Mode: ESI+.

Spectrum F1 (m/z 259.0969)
big peaks, over 33%: 229.050 [C13H9O4+ (loss of C2H6)] / 259.097 [precursor]. mid-size peaks, 8 to 33%: 227.070 [C14H11O3+ (loss of CH4O)]. small peaks, up to 8%: 128.061 / 173.059 [C11H9O2+ (loss of C4H6O2)] / 174.033 / 189.054 [C11H9O3+ (loss of C4H6O)] / 199.073 / 201.054 [C12H9O3+ (loss of C3H6O)] / 202.025 / 203.035 [C11H7O4+ (loss of C4H8)] / 203.067 / 205.052 / 213.055 [C13H9O3+ (loss of C2H6O)] / 217.050 [C12H9O4+ (loss of C3H6)] / 217.085 / 228.073 / 229.084 / 230.054 / 243.062 / 244.071.
Identity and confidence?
Likely formula C15H14O4 ([M+H]+, ion C15H15O4+). Class: Coumarins and derivatives. Observed at 3.9 min.
Candidates for C15H14O4 [M+H]+, with the chance of each: Xanthoxyletin, COc1c2c(cc3oc(=O)ccc13)OC(C)(C)C=C2: 0.24; 5-Methoxyseselin, COc1cc2c(c3oc(=O)ccc13)C=CC(C)(C)O2: 0.07; none of these: 0.69

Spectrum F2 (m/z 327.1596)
big peaks, over 33%: 327.160 [precursor]. mid-size peaks, 8 to 33%: 211.075 [C14H11O2+] / 239.070 [C15H11O3+ (loss of C5H12O)] / 255.067 / 259.099 / 271.098 [C16H15O4+ (loss of C4H8)] / 285.114 / 297.112 [C18H17O4+ (loss of C2H6)]. small peaks, up to 8%: 171.081 [C12H11O+] / 181.098 / 212.080 / 213.057 / 217.053 / 227.067 / 228.078 [C14H12O3+•] / 229.050 [C13H9O4+ (loss of C7H14)] / 241.049 [C14H9O4+ (loss of C6H14)] / 241.090 / 253.085 [C16H13O3+ (loss of C4H10O)] / 254.088 / 298.118 / 325.125.
Which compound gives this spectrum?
Likely formula C20H22O4 ([M+H]+, ion C20H23O4+). Observed at 4.0 min.
Candidates for C20H22O4 [M+H]+, with the chance of each: Dentatin, C=CC(C)(C)c1c2c(c(OC)c3ccc(=O)oc13)C=CC(C)(C)O2: 0.29; C=CC(C)(C)c1c(OC)c2c(c3ccc(=O)oc13)OC(C)(C)C=C2: 0.17; none of these: 0.54

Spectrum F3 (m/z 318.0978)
big peaks, over 33%: 303.075 [C15H13NO6+•] / 318.096 [precursor]. mid-size peaks, 8 to 33%: 130.065 [C9H8N+] / 242.045 [C13H8NO4+ (loss of C3H8O2)] / 246.041 [C12H8NO5+ (loss of C4H8O)] / 288.051 [C14H10NO6+ (loss of C2H6)] / 304.077. small peaks, up to 8%: 162.054 [C9H8NO2+] / 214.050 [C12H8NO3+] / 243.042 / 259.097 [C15H15O4+ (loss of CHNO2)] / 260.053 / 263.125 / 270.040 [C14H8NO5+ (loss of C2H8O)] / 285.059.
Which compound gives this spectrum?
Likely formula C16H15NO6 ([M+H]+, ion C16H16NO6+). Observed at 4.1 min.

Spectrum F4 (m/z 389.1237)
big peaks, over 33%: 389.123 [precursor]. mid-size peaks, 8 to 33%: 331.080 [C17H15O7+ (loss of C3H6O)] / 359.075 [C18H15O8+ (loss of C2H6)] / 373.094 [C19H17O8+ (loss of CH4)]. small peaks, up to 8%: 207.068 / 260.075 / 282.057 / 288.061 / 298.051 / 303.086 [C16H15O6+ (loss of C4H6O2)] / 313.068 / 314.070 / 316.059 [C16H12O7+•] / 328.089 / 341.064 / 344.046 / 355.081 [C19H15O7+ (loss of CH6O)] / 356.089 [C19H16O7+•] / 357.094 / 358.066 / 360.078 / 374.101 [C19H18O8+•].
What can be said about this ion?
[M+H]+ of C20H20O8: Artemetin, COc1ccc(-c2oc3cc(OC)c(OC)c(O)c3c(=O)c2OC)cc1OC, or an isomer much like it. Observed at 4.3 min.
Candidates for C20H20O8 [M+H]+, with the chance of each: Artemetin, COc1ccc(-c2oc3cc(OC)c(OC)c(O)c3c(=O)c2OC)cc1OC: 0.12; none of these: 0.88

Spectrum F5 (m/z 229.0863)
big peaks, over 33%: 229.086 [precursor]. mid-size peaks, 8 to 33%: 175.039 [C10H7O3+ (loss of C4H6)] / 187.039 [C11H7O3+ (loss of C3H6)]. small peaks, up to 8%: 128.063 / 131.049 [C9H7O+ (loss of C5H6O2)] / 145.063 / 147.044 [C9H7O2+ (loss of C5H6O)] / 155.086 [C12H11+ (loss of C2H2O3)] / 159.045 [C10H7O2+ (loss of C4H6O)] / 171.044 [C11H7O2+ (loss of C3H6O)] / 173.060 [C11H9O2+ (loss of C3H4O)] / 176.043 / 185.061 [C12H9O2+ (loss of C2H4O)] / 186.066 / 187.076 [C12H11O2+ (loss of C2H2O)] / 188.042 / 201.055 [C12H9O3+ (loss of C2H4)] / 201.092 [C13H13O2+ (loss of CO)] / 211.076 [C14H11O2+ (loss of H2O)] / 213.055 [C13H9O3+ (loss of CH4)] / 214.060 / 215.064.
Annotation?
The ion is C14H13O3+. Class: Coumarins and derivatives. Observed at 4.7 min.

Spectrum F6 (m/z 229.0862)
big peaks, over 33%: 229.087 [precursor]. mid-size peaks, 8 to 33%: 175.039 [C10H7O3+ (loss of C4H6)] / 187.040 [C11H7O3+ (loss of C3H6)]. small peaks, up to 8%: 131.049 [C9H7O+ (loss of C5H6O2)] / 147.044 [C9H7O2+ (loss of C5H6O)] / 155.086 [C12H11+ (loss of C2H2O3)] / 159.044 [C10H7O2+ (loss of C4H6O)] / 171.049 / 173.061 / 176.042 / 183.081 [C13H11O+ (loss of CH2O2)] / 185.060 [C12H9O2+ (loss of C2H4O)] / 186.067 / 187.074 / 188.041 / 201.055 [C12H9O3+ (loss of C2H4)] / 201.092 [C13H13O2+ (loss of CO)] / 211.077 / 212.080 / 213.056 [C13H9O3+ (loss of CH4)] / 214.062 [C13H10O3+•] / 215.067.
What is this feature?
Likely formula C14H12O3 ([M+H]+, ion C14H13O3+). Class: Coumarins and derivatives. Observed at 4.8 min.
Candidates for C14H12O3 [M+H]+, with the chance of each: Seselin, CC1(C)C=Cc2c(ccc3ccc(=O)oc23)O1: 0.19; Xanthyletin, CC1(C)C=Cc2cc3ccc(=O)oc3cc2O1: 0.11; none of these: 0.70

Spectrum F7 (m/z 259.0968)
big peaks, over 33%: 259.097 [precursor]. mid-size peaks, 8 to 33%: 227.070 [C14H11O3+ (loss of CH4O)] / 229.050 [C13H9O4+ (loss of C2H6)]. small peaks, up to 8%: 161.059 [C10H9O2+ (loss of C5H6O2)] / 173.060 [C11H9O2+ (loss of C4H6O2)] / 189.054 [C11H9O3+ (loss of C4H6O)] / 190.055 / 201.055 [C12H9O3+ (loss of C3H6O)] / 202.088 / 203.033 / 205.049 [C11H9O4+ (loss of C4H6)] / 213.055 [C13H9O3+ (loss of C2H6O)] / 215.071 [C13H11O3+ (loss of C2H4O)] / 217.051 / 217.085 / 226.063 / 228.071 / 229.084 / 230.053 / 231.064 / 243.064 / 244.073 [C14H12O4+•].
Which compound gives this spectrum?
The ion is C15H15O4+. Observed at 4.8 min.

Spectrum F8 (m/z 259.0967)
big peaks, over 33%: 259.097 [precursor]. mid-size peaks, 8 to 33%: 227.071 [C14H11O3+ (loss of CH4O)] / 229.050 [C13H9O4+ (loss of C2H6)]. small peaks, up to 8%: 128.065 / 177.055 [C10H9O3+ (loss of C5H6O)] / 189.055 [C11H9O3+ (loss of C4H6O)] / 201.054 [C12H9O3+ (loss of C3H6O)] / 203.033 / 205.050 [C11H9O4+ (loss of C4H6)] / 213.055 [C13H9O3+ (loss of C2H6O)] / 214.059 / 217.050 [C12H9O4+ (loss of C3H6)] / 230.053 / 243.065 [C14H11O4+ (loss of CH4)] / 244.072.
What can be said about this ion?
The ion is C15H15O4+. Class: Coumarins and derivatives. Observed at 4.9 min.

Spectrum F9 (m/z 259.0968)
big peaks, over 33%: 259.097 [precursor]. mid-size peaks, 8 to 33%: 227.070 [C14H11O3+ (loss of CH4O)] / 229.049 [C13H9O4+ (loss of C2H6)]. small peaks, up to 8%: 161.061 [C10H9O2+ (loss of C5H6O2)] / 171.080 [C12H11O+ (loss of C3H4O3)] / 173.060 [C11H9O2+ (loss of C4H6O2)] / 177.056 [C10H9O3+ (loss of C5H6O)] / 189.053 / 199.075 / 201.056 [C12H9O3+ (loss of C3H6O)] / 202.024 / 205.049 [C11H9O4+ (loss of C4H6)] / 213.055 [C13H9O3+ (loss of C2H6O)] / 215.042 / 216.078 / 217.049 [C12H9O4+ (loss of C3H6)] / 218.090 / 228.071 / 230.054 / 241.087 [C15H13O3+ (loss of H2O)] / 243.065 [C14H11O4+ (loss of CH4)] / 244.072 [C14H12O4+•].
Identity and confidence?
The ion is C15H15O4+. Class: Coumarins and derivatives. Observed at 4.9 min.

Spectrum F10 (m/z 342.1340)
big peaks, over 33%: 286.071 [C15H12NO5+ (loss of C4H8)] / 342.135 [precursor]. mid-size peaks, 8 to 33%: 212.070 [C13H10NO2+] / 243.054 [C13H9NO4+•] / 244.061 [C13H10NO4+ (loss of C6H10O)] / 258.076 [C14H12NO4+ (loss of C5H8O)] / 284.055 [C15H10NO5+ (loss of C4H10)] / 330.074. small peaks, up to 8%: 216.066 [C12H10NO3+] / 230.081 [C13H12NO3+] / 240.068 / 259.081 / 271.053 / 272.055 [C14H10NO5+ (loss of C5H10)] / 285.059 / 287.075 / 327.112.
What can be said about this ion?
The ion is C19H20NO5+. Observed at 5.0 min.

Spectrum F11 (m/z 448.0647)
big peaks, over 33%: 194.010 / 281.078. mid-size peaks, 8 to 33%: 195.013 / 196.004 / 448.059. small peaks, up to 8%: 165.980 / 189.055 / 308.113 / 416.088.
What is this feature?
No confident match or formula. Observed at 5.1 min.

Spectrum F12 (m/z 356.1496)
big peaks, over 33%: 270.076 [C15H12NO4+ (loss of C5H10O)] / 356.150 [precursor]. mid-size peaks, 8 to 33%: 271.081 / 338.139 [C20H20NO4+ (loss of H2O)] / 353.100. small peaks, up to 8%: 191.072 [C14H9N+•] / 193.016 / 200.071 [C12H10NO2+] / 213.060 / 241.073 / 243.093 / 258.076 [C14H12NO4+ (loss of C6H10O)] / 266.069 / 282.077 [C16H12NO4+ (loss of C4H10O)] / 285.101 / 296.098 / 308.055 / 308.093 [C18H14NO4+ (loss of C2H8O)] / 317.060 / 317.709 / 331.048 / 336.120.
What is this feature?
The ion is C20H22NO5+. Observed at 5.2 min.
Candidates for C20H21NO5 [M+H]+, with the chance of each: Marshmine, C=C(C)C(O)Cc1c(OC)cc(O)c2c(=O)c3cccc(O)c3n(C)c12: 0.31; none of these: 0.69

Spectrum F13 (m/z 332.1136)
big peaks, over 33%: 332.113 [precursor]. mid-size peaks, 8 to 33%: 228.062 [C10H12O6+•] / 243.087 [C11H15O6+ (loss of C6H3N)] / 271.086 / 299.080 [C16H13NO5+•] / 302.066 [C15H12NO6+ (loss of C2H6)] / 316.082 [C16H14NO6+ (loss of CH4)] / 317.091. small peaks, up to 8%: 160.039 [C9H6NO2+] / 176.046 / 194.041 / 200.071 [C12H10NO2+] / 242.080 / 270.078 / 273.065 / 274.070 [C14H12NO5+ (loss of C3H6O)] / 284.053 / 285.064 [C15H11NO5+•] / 288.089 / 300.083 / 318.095 / 330.167.
What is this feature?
Likely formula C17H17NO6 ([M+H]+, ion C17H18NO6+). Observed at 5.5 min.

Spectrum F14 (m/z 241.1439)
big peaks, over 33%: 107.086 [C8H11+] / 135.080 [C9H11O+] / 163.076 [C10H11O2+ (loss of C3H10O2)] / 181.122 [C11H17O2+ (loss of C2H4O2)]. mid-size peaks, 8 to 33%: 117.071 [C9H9+] / 153.092 [C9H13O2+ (loss of C4H8O2)] / 164.078 / 167.105 / 189.055 / 191.107 [C12H15O2+ (loss of CH6O2)] / 197.031 / 209.118 [C12H17O3+ (loss of CH4O)] / 219.041 / 226.049 / 230.045 / 235.055 / 241.142 [precursor]. small peaks, up to 8%: 136.085 / 158.013 / 182.127 / 195.102 [C11H15O3+ (loss of C2H6O)] / 210.120.
Identity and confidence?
Likely formula C13H20O4 ([M+H]+, ion C13H21O4+). Observed at 5.6 min.

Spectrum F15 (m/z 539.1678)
big peaks, over 33%: 281.079 [C15H14NaO4+]. mid-size peaks, 8 to 33%: 282.082 / 299.089 [C15H16NaO5+].
Best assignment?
The ion is C30H28NaO8+. Observed at 5.7 min.

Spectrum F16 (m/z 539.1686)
big peaks, over 33%: 281.080 [C15H14NaO4+]. mid-size peaks, 8 to 33%: 282.083 / 299.089 [C15H16NaO5+].
What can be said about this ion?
The ion is C30H28NaO8+. Observed at 5.8 min.

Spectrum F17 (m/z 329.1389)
big peaks, over 33%: 227.071 [C14H11O3+] / 245.081 [C14H13O4+ (loss of C5H8O)]. mid-size peaks, 8 to 33%: 85.065 [C5H9O+] / 175.039 [C10H7O3+] / 217.086 [C13H13O3+] / 246.085 / 327.160 / 329.139 [precursor]. small peaks, up to 8%: 171.080 [C12H11O+] / 199.076 [C13H11O2+] / 228.073.
Best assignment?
The ion is C19H21O5+. Class: Coumarins and derivatives. Observed at 5.9 min.
Candidates for C19H22O6 [M+H-H2O]+, with the chance of each: CC(C)CC(=O)OC1C(O)c2c(ccc3ccc(=O)oc23)OC1(C)C: 0.13; none of these: 0.87

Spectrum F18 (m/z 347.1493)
big peaks, over 33%: 227.071 [C14H11O3+] / 245.082 [C14H13O4+] / 329.138 [C19H21O5+ (loss of H2O)]. mid-size peaks, 8 to 33%: 85.064 [C5H9O+] / 175.039 [C10H7O3+] / 246.084. small peaks, up to 8%: 203.034 [C11H7O4+] / 203.072 / 217.086 [C13H13O3+] / 228.074 / 330.145 / 347.152 [precursor].
Identity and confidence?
Likely formula C19H22O6 ([M+H]+, ion C19H23O6+). Class: Coumarins and derivatives. Observed at 5.9 min.
Candidates for C19H22O6 [M+H]+, with the chance of each: CC(C)CC(=O)OC1C(O)c2c(ccc3ccc(=O)oc23)OC1(C)C: 0.47; CCC(C)C(=O)OC1C(O)c2c(ccc3ccc(=O)oc23)OC1(C)C: 0.08; CC(C)CC(=O)OC1c2c(ccc3ccc(=O)oc23)OC(C)(C)C1O: 0.03; none of these: 0.42

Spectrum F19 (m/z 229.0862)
big peaks, over 33%: 229.086 [precursor]. mid-size peaks, 8 to 33%: 175.039 [C10H7O3+ (loss of C4H6)]. small peaks, up to 8%: 131.050 [C9H7O+ (loss of C5H6O2)] / 145.064 / 147.044 [C9H7O2+ (loss of C5H6O)] / 155.083 / 157.066 / 159.045 / 169.067 / 173.062 / 176.043 / 185.059 [C12H9O2+ (loss of C2H4O)] / 186.067 / 187.040 [C11H7O3+ (loss of C3H6)] / 187.075 [C12H11O2+ (loss of C2H2O)] / 189.056 / 201.057 / 201.092 [C13H13O2+ (loss of CO)] / 211.075 [C14H11O2+ (loss of H2O)] / 213.055 [C13H9O3+ (loss of CH4)] / 214.063 [C13H10O3+•] / 215.065.
Annotation?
The ion is C14H13O3+. Observed at 5.9 min.

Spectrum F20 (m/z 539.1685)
big peaks, over 33%: 281.079 [C15H14NaO4+]. mid-size peaks, 8 to 33%: 282.083 / 299.090 [C15H16NaO5+].
Which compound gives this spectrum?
The ion is C30H28NaO8+. Observed at 6.1 min.

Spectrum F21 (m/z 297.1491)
big peaks, over 33%: 93.070 [C7H9+] / 107.085 [C8H11+] / 135.117 [C10H15+] / 163.039 [C9H7O3+] / 175.041. mid-size peaks, 8 to 33%: 109.101 [C8H13+] / 164.044 / 187.038 / 189.055 [C11H9O3+] / 199.039 [C12H7O3+ (loss of C7H14)] / 201.052 / 213.055 [C13H9O3+ (loss of C6H12)] / 297.148 [precursor]. small peaks, up to 8%: 91.054 [C7H7+] / 94.073 / 105.070 [C8H9+] / 136.121 / 147.042 / 176.044 / 215.072 / 241.089 / 280.264.
What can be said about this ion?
The ion is C19H21O3+. Observed at 6.1 min.

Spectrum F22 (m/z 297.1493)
big peaks, over 33%: 93.070 [C7H9+] / 107.086 [C8H11+] / 135.117 [C10H15+] / 163.039 [C9H7O3+] / 175.040 [C10H7O3+] / 199.038 [C12H7O3+ (loss of C7H14)]. mid-size peaks, 8 to 33%: 79.055 [C6H7+] / 81.071 [C6H9+] / 91.054 [C7H7+] / 109.101 [C8H13+] / 119.050 [C8H7O+] / 123.118 [C9H15+] / 164.044 / 176.045 / 187.038 [C11H7O3+] / 189.056 / 201.056 / 213.055 [C13H9O3+ (loss of C6H12)] / 215.072 / 241.088 / 280.260 / 297.153.
What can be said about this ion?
The ion is C19H21O3+. Class: Prenol lipids. Observed at 6.1 min.

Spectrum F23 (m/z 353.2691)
big peaks, over 33%: 95.085 [C7H11+] / 261.222 [C18H29O+ (loss of C3H8O3)] / 353.270 [precursor]. mid-size peaks, 8 to 33%: 81.070 [C6H9+] / 107.087 / 109.101 [C8H13+] / 121.102 [C9H13+] / 123.116 [C9H15+] / 131.085 [C10H11+] / 135.118 / 145.101 [C11H13+] / 147.117 [C11H15+] / 149.133 [C11H17+] / 163.147 [C12H19+] / 173.131 / 243.211 [C18H27+] / 262.228 / 335.257. small peaks, up to 8%: 79.054 [C6H7+] / 159.117 [C12H15+] / 187.148 [C14H19+] / 279.232 [C18H31O2+ (loss of C3H6O2)].
Identity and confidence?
The ion is C21H37O4+. Observed at 6.2 min.

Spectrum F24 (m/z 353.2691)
big peaks, over 33%: 261.222 [C18H29O+ (loss of C3H8O3)] / 353.268 [precursor]. mid-size peaks, 8 to 33%: 81.070 [C6H9+] / 95.086 [C7H11+] / 109.101 [C8H13+] / 121.101 [C9H13+] / 123.117 [C9H15+] / 135.116 [C10H15+] / 145.103 / 149.133 [C11H17+] / 243.211 [C18H27+] / 262.226 / 279.234 / 335.257 [C21H35O3+ (loss of H2O)]. small peaks, up to 8%: 103.077 / 133.100 / 137.132 [C10H17+] / 147.117 [C11H15+] / 159.117 [C12H15+] / 163.149 [C12H19+] / 173.133 [C13H17+] / 336.264.
Identity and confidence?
The ion is C21H37O4+. Class: Fatty Acyls. Observed at 6.2 min.

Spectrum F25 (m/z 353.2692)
big peaks, over 33%: 261.222 [C18H29O+ (loss of C3H8O3)] / 353.270 [precursor]. mid-size peaks, 8 to 33%: 81.070 [C6H9+] / 95.085 [C7H11+] / 109.101 [C8H13+] / 119.086 [C9H11+] / 121.101 [C9H13+] / 135.120 / 149.134 [C11H17+] / 163.148 [C12H19+] / 173.132 [C13H17+] / 187.149 / 243.214 / 262.225 / 300.087 / 335.259 [C21H35O3+ (loss of H2O)]. small peaks, up to 8%: 79.056 / 93.070 [C7H9+] / 123.116 / 133.102 / 147.115 / 159.117 [C12H15+].
What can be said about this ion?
Likely formula C21H36O4 ([M+H]+, ion C21H37O4+). Class: Fatty Acyls. Observed at 6.3 min.

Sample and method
Organism or sample type: Citrus sinensis
Acquired on: maXis 4G
Study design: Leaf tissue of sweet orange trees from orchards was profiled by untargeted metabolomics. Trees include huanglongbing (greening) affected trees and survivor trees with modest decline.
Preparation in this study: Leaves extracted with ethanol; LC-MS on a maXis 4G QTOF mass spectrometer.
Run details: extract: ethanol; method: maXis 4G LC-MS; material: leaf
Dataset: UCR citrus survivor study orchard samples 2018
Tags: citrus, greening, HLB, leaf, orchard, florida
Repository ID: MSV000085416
